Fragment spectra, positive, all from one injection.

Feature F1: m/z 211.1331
81.0701 [39] C6H9+
83.0493 [27] C5H7O+
85.0649 [21] C5H9O+
91.0543 [18] C7H7+
93.0700 [37] C7H9+
95.0492 [33] C6H7O+
95.0856 [64] C7H11+
97.0649 [26] C6H9O+
99.0442 [41] C5H7O2+
105.0700 [54] C8H9+
107.0857 [78] C8H11+
109.0649 [35] C7H9O+
109.1013 [49] C8H13+
111.0805 [24] C7H11O+
113.0598 [24] C6H9O2+ loss of C6H10O
119.0856 [36] C9H11+ loss of C3H8O3
121.1013 [24]
123.0805 [46]
123.1169 [34] C9H15+ loss of C3H4O3
127.0755 [33] C7H11O2+ loss of C5H8O
133.1013 [57]
135.0806 [27] C9H11O+ loss of C3H8O2
135.1169 [27] C10H15+ loss of C2H4O3
137.0962 [30] C9H13O+ loss of C3H6O2
147.1169 [63] C11H15+ loss of CH2O2 + H2O
151.0756 [45] C9H11O2+ loss of C3H8O
151.1119 [65] C10H15O+ loss of C2H4O2
153.0912 [22] C9H13O2+ loss of C3H6O
165.1276 [63] C11H17O+ loss of CH2O2
169.1225 [28] C10H17O2+ loss of C2H2O
175.1120 [38] C12H15O+ loss of 2 H2O
175.1483 [34]
179.0705 [28]
193.1225 [100] C12H17O2+ loss of H2O
193.1590 [20]
211.1337 [81] C12H19O3+ (precursor)
Identity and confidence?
Likely formula C12H18O3 ([M+H]+, ion C12H19O3+). Estimated probability 0.83. Retention time: 6.3 min.

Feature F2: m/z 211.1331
79.0545 [23] C6H7+
81.0701 [34] C6H9+
85.0286 [20] C4H5O2+
85.0649 [11] C5H9O+
91.0543 [11] C7H7+
93.0700 [19] C7H9+
95.0492 [13] C6H7O+
95.0856 [24] C7H11+
97.0649 [15] C6H9O+
99.0441 [37] C5H7O2+
99.0805 [13] C6H11O+
105.0700 [22] C8H9+
107.0856 [35] C8H11+
109.0649 [47] C7H9O+
109.1013 [22] C8H13+
111.0805 [13] C7H11O+
113.0597 [22] C6H9O2+ loss of C6H10O
119.0856 [22] C9H11+ loss of C3H8O3
121.1012 [12]
123.0805 [19]
123.1168 [17] C9H15+ loss of C3H4O3
127.0754 [100] C7H11O2+ loss of C5H8O
133.1013 [31]
135.0805 [16] C9H11O+ loss of C3H8O2
135.1168 [28] C10H15+ loss of C2H4O3
137.0961 [19] C9H13O+ loss of C3H6O2
147.1169 [45] C11H15+ loss of CH2O2 + H2O
151.0756 [13] C9H11O2+ loss of C3H8O
151.1119 [35] C10H15O+ loss of C2H4O2
153.0911 [14] C9H13O2+ loss of C3H6O
165.1275 [54] C11H17O+ loss of CH2O2
169.1224 [17] C10H17O2+ loss of C2H2O
175.1119 [18] C12H15O+ loss of 2 H2O
175.1482 [24]
193.1224 [92] C12H17O2+ loss of H2O
211.1340 [46] C12H19O3+ (precursor)
Annotation?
The ion is C12H19O3+. Estimated probability 1.00. Retention time: 6.1 min.

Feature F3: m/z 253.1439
81.0701 [27] C6H9+
93.0700 [40] C7H9+
95.0856 [34] C7H11+
99.0441 [100] C5H7O2+
105.0700 [32] C8H9+
107.0856 [40] C8H11+
109.0649 [22] C7H9O+
109.1013 [22] C8H13+
119.0856 [49] C9H11+
121.1013 [30]
123.0806 [30]
125.0599 [22] C7H9O2+
131.0857 [22] C10H11+
133.1013 [53]
135.0806 [29] C9H11O+
135.1168 [28] C10H15+
137.0962 [55] C9H13O+
147.1170 [63] C11H15+
149.0962 [22] C10H13O+
157.1013 [35] C12H13+ loss of C2H8O4
159.1170 [59] C12H15+ loss of C2H6O4
161.0963 [23] C11H13O+ loss of C3H8O3
161.1326 [26] C12H17+ loss of C2H4O4
171.1169 [24] C13H15+ loss of CH6O4
173.1327 [51] C13H17+ loss of CH4O4
175.1119 [53] C12H15O+ loss of C2H6O3
175.1481 [21] C13H19+ loss of CH2O4
189.1275 [60] C13H17O+ loss of CH2O2 + H2O
193.1225 [46] C12H17O2+ loss of C2H4O2
199.1482 [37]
207.1382 [60] C13H19O2+ loss of CH2O2
217.1230 [52] C14H17O2+ loss of 2 H2O
217.1585 [54]
235.1333 [87] C14H19O3+ loss of H2O
235.1697 [52]
253.1428 [60] C14H21O4+ (precursor)
What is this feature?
The ion is C14H21O4+. Estimated probability 1.00. Retention time: 6.2 min.
Candidates for C14H20O4 [M+H]+, with the chance of each: 7% CC1CCC2CC(=O)OC3OC4(C)CCC1C23O4 | 4% CC1=COC2OC3(C)CCC4CCCC1C42OO3 | 89% none of these

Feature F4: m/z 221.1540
81.0701 [11] C6H9+
91.0543 [8] C7H7+
93.0700 [12] C7H9+
95.0492 [11] C6H7O+
95.0856 [11] C7H11+
99.0441 [12] C5H7O2+
105.0700 [38] C8H9+
107.0856 [14] C8H11+
109.0649 [8] C7H9O+
109.1013 [7] C8H13+
119.0857 [33] C9H11+
121.1013 [17]
123.0805 [9]
131.0856 [19] C10H11+ loss of C4H10O2
133.1013 [50]
135.1169 [18] C10H15+ loss of C4H6O2
143.0857 [10] C11H11+ loss of C3H10O2
145.1013 [20] C11H13+ loss of C3H8O2
147.0806 [10] C10H11O+ loss of C4H10O
147.1169 [12] C11H15+ loss of C3H6O2
157.1013 [23] C12H13+ loss of C2H8O2
159.1170 [61] C12H15+ loss of C2H6O2
161.0600 [8]
161.0964 [20] C11H13O+ loss of C3H8O
161.1326 [89] C12H17+ loss of C2H4O2
163.1119 [17] C11H15O+ loss of C3H6O
175.0761 [7]
175.1119 [47] C12H15O+ loss of C2H6O
175.1481 [19] C13H19+ loss of CH2O2
179.1075 [8] C11H15O2+ loss of C3H6
179.1432 [48] C12H19O+ loss of C2H2O
185.1326 [22] C14H17+ loss of 2 H2O
203.0706 [10]
203.1067 [11]
203.1433 [100] C14H19O+ loss of H2O
221.1537 [57] C14H21O2+ (precursor)
What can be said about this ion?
The ion is C14H21O2+. Estimated probability 0.99. Retention time: 6.3 min.

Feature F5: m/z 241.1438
81.0701 [14] C6H9+
83.0493 [7] C5H7O+
93.0700 [15] C7H9+
95.0856 [15] C7H11+
97.0648 [10] C6H9O+
99.0441 [12] C5H7O2+
105.0699 [7] C8H9+
107.0856 [21] C8H11+
109.0649 [9] C7H9O+
109.1013 [10] C8H13+
111.0805 [8] C7H11O+
113.0597 [9] C6H9O2+
119.0856 [15] C9H11+
121.0649 [9] C8H9O+
121.1012 [72]
123.0805 [14]
123.1168 [9] C9H15+
127.0754 [12] C7H11O2+
133.1013 [8]
135.0805 [12] C9H11O+
135.1169 [29] C10H15+
137.0962 [9] C9H13O+
139.0754 [15] C8H11O2+
145.1013 [19] C11H13+ loss of C2H8O4
149.1326 [10] C11H17+ loss of C2H4O4
153.1274 [20] C10H17O+ loss of C3H4O3
159.1169 [23] C12H15+ loss of CH6O4
163.1118 [35] C11H15O+ loss of C2H6O3
177.1275 [44] C12H17O+ loss of CH2O2 + H2O
181.0877 [8]
181.1224 [100] C11H17O2+ loss of C2H4O2
187.1118 [9] C13H15O+ loss of 3 H2O
195.1382 [18] C12H19O2+ loss of CH2O2
205.1225 [88] C13H17O2+ loss of 2 H2O
223.1331 [78] C13H19O3+ loss of H2O
241.1429 [26] C13H21O4+ (precursor)
What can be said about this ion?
The ion is C13H21O4+. Estimated probability 1.00. Retention time: 6.2 min.

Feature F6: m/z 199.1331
79.0545 [15] C6H7+
81.0701 [17] C6H9+
83.0494 [10] C5H7O+
85.0649 [10] C5H9O+
91.0543 [8] C7H7+
93.0700 [34] C7H9+
95.0492 [26] C6H7O+
95.0856 [28] C7H11+
97.0649 [32] C6H9O+
99.0441 [15] C5H7O2+
105.0700 [14] C8H9+ loss of C3H10O3
107.0856 [30] C8H11+ loss of C3H8O3
109.0649 [13] C7H9O+ loss of C4H10O2
109.1013 [9] C8H13+ loss of C3H6O3
111.0441 [6] C6H7O2+ loss of C5H12O
111.0805 [19] C7H11O+ loss of C4H8O2
113.0597 [6] C6H9O2+ loss of C5H10O
119.0856 [38] C9H11+ loss of C2H8O3
121.0649 [10] C8H9O+ loss of C3H10O2
121.1012 [100]
123.0805 [66]
125.0026 [8]
125.0598 [11] C7H9O2+ loss of C4H10O
125.0962 [11] C8H13O+ loss of C3H6O2
135.0805 [22] C9H11O+ loss of C2H8O2
135.1169 [40] C10H15+ loss of CH2O2 + H2O
139.0754 [21] C8H11O2+ loss of C3H8O
139.1118 [31] C9H15O+ loss of C2H4O2
145.1013 [30] C11H13+ loss of 3 H2O
153.0912 [20] C9H13O2+ loss of C2H6O
153.1275 [20] C10H17O+ loss of CH2O2
163.0755 [10]
163.1119 [59] C11H15O+ loss of 2 H2O
181.0865 [20]
181.1224 [72] C11H17O2+ loss of H2O
199.1324 [18] C11H19O3+ (precursor)
Which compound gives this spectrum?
Likely formula C11H18O3 ([M+H]+, ion C11H19O3+). Estimated probability 0.87. Retention time: 6.0 min.

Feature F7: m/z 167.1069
79.0545 [23] C6H7+ loss of C4H8O2
81.0701 [20] C6H9+ loss of C4H6O2
83.0494 [7] C5H7O+ loss of C5H8O
84.9599 [90]
91.0543 [10] C7H7+ loss of C3H8O2
93.0700 [33] C7H9+ loss of C3H6O2
95.0493 [9] C6H7O+ loss of C4H8O
95.0856 [13] C7H11+ loss of C3H4O2
97.0649 [9] C6H9O+ loss of C4H6O
102.9703 [21]
105.0700 [10] C8H9+ loss of C2H6O2
107.0492 [6] C7H7O+ loss of C3H8O
107.0856 [100] C8H11+ loss of C2H4O2
109.0649 [33] C7H9O+ loss of C3H6O
109.1013 [5] C8H13+ loss of C2H2O2
111.0444 [4] C6H7O2+ loss of C4H8
111.0804 [6] C7H11O+ loss of C3H4O
120.9809 [12]
121.0649 [17] C8H9O+ loss of C2H6O
121.1013 [55]
123.0805 [16]
123.1169 [5] C9H15+ loss of CO2
125.0598 [10] C7H9O2+ loss of C3H6
125.0962 [26] C8H13O+ loss of C2H2O
131.0856 [13] C10H11+ loss of 2 H2O
139.0755 [8] C8H11O2+ loss of C2H4
139.1118 [21] C9H15O+ loss of CO
143.9970 [8]
149.0600 [6]
149.0963 [31] C10H13O+ loss of H2O
149.1326 [4]
167.1068 [58] C10H15O2+ (precursor)
Identity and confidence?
The ion is C10H15O2+. Estimated probability 1.00. Retention time: 6.1 min.

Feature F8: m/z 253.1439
81.0701 [20] C6H9+
93.0700 [23] C7H9+
95.0856 [28] C7H11+
97.0649 [15] C6H9O+
99.0441 [100] C5H7O2+
105.0700 [40] C8H9+
107.0856 [31] C8H11+
109.0649 [20] C7H9O+
109.1013 [16] C8H13+
119.0857 [40] C9H11+
121.1012 [21]
123.0805 [25]
131.0856 [20] C10H11+
133.1013 [43]
135.0806 [25] C9H11O+
137.0962 [51] C9H13O+
147.1170 [36] C11H15+
149.0962 [20] C10H13O+
151.0754 [15] C9H11O2+
157.1013 [26] C12H13+ loss of C2H8O4
159.1170 [47] C12H15+ loss of C2H6O4
161.0963 [19] C11H13O+ loss of C3H8O3
161.1327 [18] C12H17+ loss of C2H4O4
171.1170 [16] C13H15+ loss of CH6O4
173.1327 [44] C13H17+ loss of CH4O4
175.1120 [34] C12H15O+ loss of C2H6O3
175.1483 [63] C13H19+ loss of CH2O4
189.1275 [38] C13H17O+ loss of CH2O2 + H2O
193.1224 [28] C12H17O2+ loss of C2H4O2
199.1483 [34]
207.1382 [27] C13H19O2+ loss of CH2O2
217.1233 [31] C14H17O2+ loss of 2 H2O
217.1588 [55]
235.1333 [61] C14H19O3+ loss of H2O
235.1697 [48]
253.1425 [52] C14H21O4+ (precursor)
What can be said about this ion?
The ion is C14H21O4+. Estimated probability 0.94. Retention time: 6.1 min.

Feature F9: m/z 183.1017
81.0701 [12] C6H9+
83.0493 [5] C5H7O+
93.0700 [9] C7H9+ loss of C3H6O3
95.0492 [8] C6H7O+ loss of C4H8O2
95.0856 [27] C7H11+ loss of C3H4O3
97.0649 [6] C6H9O+ loss of C4H6O2
99.0441 [100] C5H7O2+ loss of C5H8O
105.0700 [7] C8H9+ loss of C2H6O3
107.0856 [6] C8H11+ loss of C2H4O3
109.0648 [8] C7H9O+ loss of C3H6O2
109.1013 [12] C8H13+ loss of C2H2O3
113.9637 [8]
119.0856 [16] C9H11+ loss of CH2O2 + H2O
121.1012 [7]
123.0805 [60]
123.1166 [6]
125.0598 [11] C7H9O2+ loss of C3H6O
131.9743 [4]
137.0962 [24] C9H13O+ loss of CH2O2
147.0805 [12] C10H11O+ loss of 2 H2O
147.1168 [5]
155.0494 [6]
155.1067 [14] C9H15O2+ loss of CO
165.0912 [42] C10H13O2+ loss of H2O
165.1276 [8]
183.1020 [42] C10H15O3+ (precursor)
Best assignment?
The ion is C10H15O3+. Estimated probability 1.00. Retention time: 6.2 min.

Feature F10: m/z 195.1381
79.0545 [13] C6H7+
81.0701 [22] C6H9+
83.0493 [9] C5H7O+
85.0650 [13] C5H9O+
91.0543 [11] C7H7+
93.0700 [41] C7H9+
95.0493 [12] C6H7O+
95.0856 [31] C7H11+
97.0649 [11] C6H9O+ loss of C6H10O
99.0442 [16] C5H7O2+ loss of C7H12
105.0700 [12] C8H9+ loss of C4H10O2
107.0856 [47] C8H11+ loss of C4H8O2
109.0649 [18] C7H9O+ loss of C5H10O
109.1013 [15] C8H13+ loss of C4H6O2
111.0805 [11] C7H11O+ loss of C5H8O
117.0700 [8] C9H9+ loss of C3H10O2
119.0857 [34] C9H11+ loss of C3H8O2
121.0649 [18] C8H9O+ loss of C4H10O
121.1012 [31]
123.0805 [32]
125.0962 [8] C8H13O+ loss of C4H6O
131.0856 [13] C10H11+ loss of C2H8O2
133.1013 [19]
135.0806 [37] C9H11O+ loss of C3H8O
135.1169 [72] C10H15+ loss of C2H4O2
137.0601 [9] C8H9O2+ loss of C4H10
137.0962 [84] C9H13O+ loss of C3H6O
139.0754 [9] C8H11O2+ loss of C4H8
149.0963 [24] C10H13O+ loss of C2H6O
149.1326 [30] C11H17+ loss of CH2O2
153.0911 [14] C9H13O2+ loss of C3H6
159.1170 [50] C12H15+ loss of 2 H2O
163.0757 [13]
177.0914 [28]
177.1275 [84] C12H17O+ loss of H2O
195.1379 [100] C12H19O2+ (precursor)
What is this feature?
The ion is C12H19O2+. Estimated probability 1.00. Retention time: 6.2 min.

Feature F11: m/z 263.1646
83.0493 [5] C5H7O+
93.0700 [5] C7H9+
95.0492 [4] C6H7O+
95.0857 [6] C7H11+
99.0441 [11] C5H7O2+
101.0598 [100] C5H9O2+
109.0649 [10] C7H9O+
118.0863 [5]
119.0857 [8] C9H11+
122.0728 [5]
123.0805 [16]
125.0598 [5] C7H9O2+
137.0961 [5] C9H13O+
139.0754 [5] C8H11O2+
147.0805 [23] C10H11O+
161.1326 [10] C12H17+
165.0911 [20] C10H13O2+ loss of C6H10O
175.1118 [4] C12H15O+ loss of C4H8O2
182.0939 [13] C10H14O3+•
183.1017 [56] C10H15O3+ loss of C6H8
203.1433 [8] C14H19O+ loss of C2H4O2
217.1256 [5]
217.1589 [32] C15H21O+ loss of CH2O2
245.0809 [5]
245.1171 [6]
245.1539 [33] C16H21O2+ loss of H2O
263.1642 [53] C16H23O3+ (precursor)
Which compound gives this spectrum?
The ion is C16H23O3+. Estimated probability 1.00. Retention time: 6.0 min.

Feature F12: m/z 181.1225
79.0545 [9] C6H7+
81.0337 [5] C5H5O+
81.0701 [6] C6H9+
83.0493 [4] C5H7O+ loss of C6H10O
83.0857 [6] C6H11+ loss of C5H6O2
91.0542 [5] C7H7+ loss of C4H10O2
93.0700 [25] C7H9+ loss of C4H8O2
95.0492 [10] C6H7O+ loss of C5H10O
95.0856 [7] C7H11+ loss of C4H6O2
97.0648 [6] C6H9O+ loss of C5H8O
105.0700 [7] C8H9+ loss of C3H8O2
107.0856 [26] C8H11+ loss of C3H6O2
109.0649 [9] C7H9O+ loss of C4H8O
111.0805 [6] C7H11O+ loss of C4H6O
119.0856 [6] C9H11+ loss of C2H6O2
121.0650 [8] C8H9O+ loss of C3H8O
121.1013 [100]
123.0805 [22]
125.0598 [6] C7H9O2+ loss of C4H8
135.0806 [16] C9H11O+ loss of C2H6O
135.1169 [23] C10H15+ loss of CH2O2
137.0962 [4] C9H13O+ loss of C2H4O
139.0754 [8] C8H11O2+ loss of C3H6
139.1118 [6] C9H15O+ loss of C2H2O
145.1013 [11] C11H13+ loss of 2 H2O
153.0911 [4] C9H13O2+ loss of C2H4
163.0755 [24]
163.1119 [29] C11H15O+ loss of H2O
181.1223 [34] C11H17O2+ (precursor)
Best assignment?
The ion is C11H17O2+. Estimated probability 1.00. Retention time: 6.2 min.

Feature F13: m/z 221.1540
81.0701 [9] C6H9+
93.0700 [9] C7H9+
95.0493 [7] C6H7O+
95.0856 [9] C7H11+
105.0700 [18] C8H9+
107.0857 [10] C8H11+
109.0649 [7] C7H9O+
119.0857 [19] C9H11+
121.0649 [7] C8H9O+
121.1012 [10]
123.0806 [8]
131.0857 [7] C10H11+ loss of C4H10O2
133.1013 [21]
135.1169 [5] C10H15+ loss of C4H6O2
143.0857 [6] C11H11+ loss of C3H10O2
145.1013 [9] C11H13+ loss of C3H8O2
147.0806 [6] C10H11O+ loss of C4H10O
147.1170 [9] C11H15+ loss of C3H6O2
157.1014 [10] C12H13+ loss of C2H8O2
159.1170 [18] C12H15+ loss of C2H6O2
161.0600 [23]
161.0963 [17] C11H13O+ loss of C3H8O
161.1327 [37] C12H17+ loss of C2H4O2
163.1119 [16] C11H15O+ loss of C3H6O
165.0912 [5] C10H13O2+ loss of C4H8
175.0759 [7]
175.1119 [16] C12H15O+ loss of C2H6O
175.1482 [13] C13H19+ loss of CH2O2
179.1070 [14] C11H15O2+ loss of C3H6
179.1431 [20] C12H19O+ loss of C2H2O
185.1327 [11] C14H17+ loss of 2 H2O
193.1221 [6] C12H17O2+ loss of C2H4
203.0705 [9]
203.1073 [10]
203.1433 [42] C14H19O+ loss of H2O
221.1537 [100] C14H21O2+ (precursor)
Which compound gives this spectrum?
The ion is C14H21O2+. Estimated probability 0.99. Retention time: 6.2 min.

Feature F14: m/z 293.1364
101.0598 [100] C5H9O2+
Best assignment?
The ion is C14H22NaO5+. This ion alone may not settle the call. Estimated probability 0.90. Retention time: 6.1 min.

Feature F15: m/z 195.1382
79.0545 [18] C6H7+
81.0701 [32] C6H9+
83.0493 [13] C5H7O+
85.0650 [16] C5H9O+
91.0543 [13] C7H7+
93.0700 [50] C7H9+
95.0492 [22] C6H7O+
95.0856 [40] C7H11+
97.0649 [16] C6H9O+ loss of C6H10O
99.0441 [19] C5H7O2+ loss of C7H12
105.0700 [17] C8H9+ loss of C4H10O2
107.0856 [70] C8H11+ loss of C4H8O2
109.0649 [31] C7H9O+ loss of C5H10O
109.1013 [25] C8H13+ loss of C4H6O2
111.0805 [18] C7H11O+ loss of C5H8O
119.0856 [32] C9H11+ loss of C3H8O2
121.0649 [20] C8H9O+ loss of C4H10O
121.1013 [50]
123.0805 [69]
131.0857 [19] C10H11+ loss of C2H8O2
133.1012 [20]
135.0806 [41] C9H11O+ loss of C3H8O
135.1169 [100] C10H15+ loss of C2H4O2
137.0599 [14] C8H9O2+ loss of C4H10
137.0962 [99] C9H13O+ loss of C3H6O
139.0753 [15] C8H11O2+ loss of C4H8
149.0963 [42] C10H13O+ loss of C2H6O
149.1326 [45] C11H17+ loss of CH2O2
153.0911 [21] C9H13O2+ loss of C3H6
159.1170 [49] C12H15+ loss of 2 H2O
163.0391 [33]
163.0758 [16]
177.0550 [36]
177.0912 [37]
177.1275 [85] C12H17O+ loss of H2O
195.1381 [90] C12H19O2+ (precursor)
Which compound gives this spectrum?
The ion is C12H19O2+. Estimated probability 1.00. Retention time: 6.1 min.

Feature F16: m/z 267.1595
81.0701 [18] C6H9+
85.0649 [21] C5H9O+
93.0700 [21] C7H9+
95.0492 [23]
95.0856 [20] C7H11+
99.0442 [63]
105.0700 [21] C8H9+
107.0857 [26] C8H11+
109.0649 [26] C7H9O+
109.1013 [87] C8H13+
119.0857 [24] C9H11+
121.1013 [26]
123.0806 [19]
131.0857 [15] C10H11+
133.1013 [30]
135.0806 [15] C9H11O+
141.0547 [46]
145.1013 [34] C11H13+
147.1170 [17] C11H15+
149.0963 [23] C10H13O+
157.1013 [15] C12H13+
161.0962 [18] C11H13O+
161.1327 [31] C12H17+
163.1120 [18] C11H15O+
171.1168 [15] C13H15+ loss of C2H8O4
175.1118 [28] C12H15O+ loss of C3H8O3
185.1326 [22] C14H17+ loss of CH6O4
189.1275 [32] C13H17O+ loss of C2H6O3
191.1068 [25] C12H15O2+ loss of C3H8O2
203.1433 [56] C14H19O+ loss of CH2O2 + H2O
207.1381 [30] C13H19O2+ loss of C2H4O2
209.1173 [21] C12H17O3+ loss of C3H6O
221.1536 [21] C14H21O2+ loss of CH2O2
231.1383 [47] C15H19O2+ loss of 2 H2O
249.1488 [74] C15H21O3+ loss of H2O
267.1574 [100] C15H23O4+ (precursor)
Annotation?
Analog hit: parthenolide | C=C1C(=O)OC2C1CCC(C)=CCCC1(C)OC21 | [M+H]+ | delta +18.0106 | +H2O. That gives C15H23O4+. The formula is firmer than the structure. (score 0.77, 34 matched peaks). Retention time: 6.2 min.

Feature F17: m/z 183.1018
79.0544 [8] C6H7+
81.0701 [27] C6H9+
83.0493 [9] C5H7O+
85.0286 [8] C4H5O2+ loss of C6H10O
85.0649 [5] C5H9O+ loss of C5H6O2
91.0543 [6] C7H7+ loss of C3H8O3
93.0700 [41] C7H9+ loss of C3H6O3
95.0492 [15] C6H7O+ loss of C4H8O2
95.0856 [68] C7H11+ loss of C3H4O3
97.0649 [39] C6H9O+ loss of C4H6O2
99.0441 [39] C5H7O2+ loss of C5H8O
101.0597 [5] C5H9O2+ loss of C5H6O
105.0700 [12] C8H9+ loss of C2H6O3
107.0856 [8] C8H11+ loss of C2H4O3
109.0649 [15] C7H9O+ loss of C3H6O2
109.1013 [34] C8H13+ loss of C2H2O3
113.0598 [7] C6H9O2+ loss of C4H6O
113.9637 [13]
119.0856 [37] C9H11+ loss of CH2O2 + H2O
121.1012 [8]
123.0444 [4] C7H7O2+ loss of C3H8O
123.0805 [100]
123.1166 [8]
125.0598 [100] C7H9O2+ loss of C3H6O
127.0754 [8] C7H11O2+ loss of C3H4O
131.9743 [7]
137.0603 [4] C8H9O2+ loss of C2H6O
137.0962 [84] C9H13O+ loss of CH2O2
141.0910 [21] C8H13O2+ loss of C2H2O
147.0805 [28] C10H11O+ loss of 2 H2O
147.1169 [6]
155.1067 [23] C9H15O2+ loss of CO
165.0549 [6]
165.0912 [98] C10H13O2+ loss of H2O
165.1275 [22]
183.1023 [50] C10H15O3+ (precursor)
Which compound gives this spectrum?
The ion is C10H15O3+. Estimated probability 1.00. Retention time: 6.1 min.

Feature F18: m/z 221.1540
81.0701 [10] C6H9+
91.0543 [7] C7H7+
93.0700 [13] C7H9+
95.0493 [16] C6H7O+
95.0856 [15] C7H11+
105.0700 [25] C8H9+
107.0857 [16] C8H11+
109.0649 [7] C7H9O+
109.1013 [9] C8H13+
119.0857 [21] C9H11+
121.1013 [13]
123.0806 [7]
133.1013 [22]
137.0599 [8] C8H9O2+ loss of C6H12
137.0962 [11] C9H13O+ loss of C5H8O
145.1013 [9] C11H13+ loss of C3H8O2
147.1170 [17] C11H15+ loss of C3H6O2
157.1014 [10] C12H13+ loss of C2H8O2
159.1171 [17] C12H15+ loss of C2H6O2
161.0599 [16]
161.0963 [18] C11H13O+ loss of C3H8O
161.1327 [39] C12H17+ loss of C2H4O2
163.1120 [13] C11H15O+ loss of C3H6O
175.0758 [9]
175.1119 [17] C12H15O+ loss of C2H6O
175.1482 [12] C13H19+ loss of CH2O2
179.1069 [19] C11H15O2+ loss of C3H6
179.1430 [18] C12H19O+ loss of C2H2O
185.0599 [9]
185.1329 [10] C14H17+ loss of 2 H2O
193.1224 [9] C12H17O2+ loss of C2H4
203.0705 [14]
203.1068 [15]
203.1434 [41] C14H19O+ loss of H2O
203.1794 [11]
221.1538 [100] C14H21O2+ (precursor)
Which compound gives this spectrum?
The ion is C14H21O2+. Estimated probability 0.99. Retention time: 6.1 min.

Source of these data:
Source given for the study: environmental samples
Acquired on: Q Exactive
Material: aerosol filter extract
Title: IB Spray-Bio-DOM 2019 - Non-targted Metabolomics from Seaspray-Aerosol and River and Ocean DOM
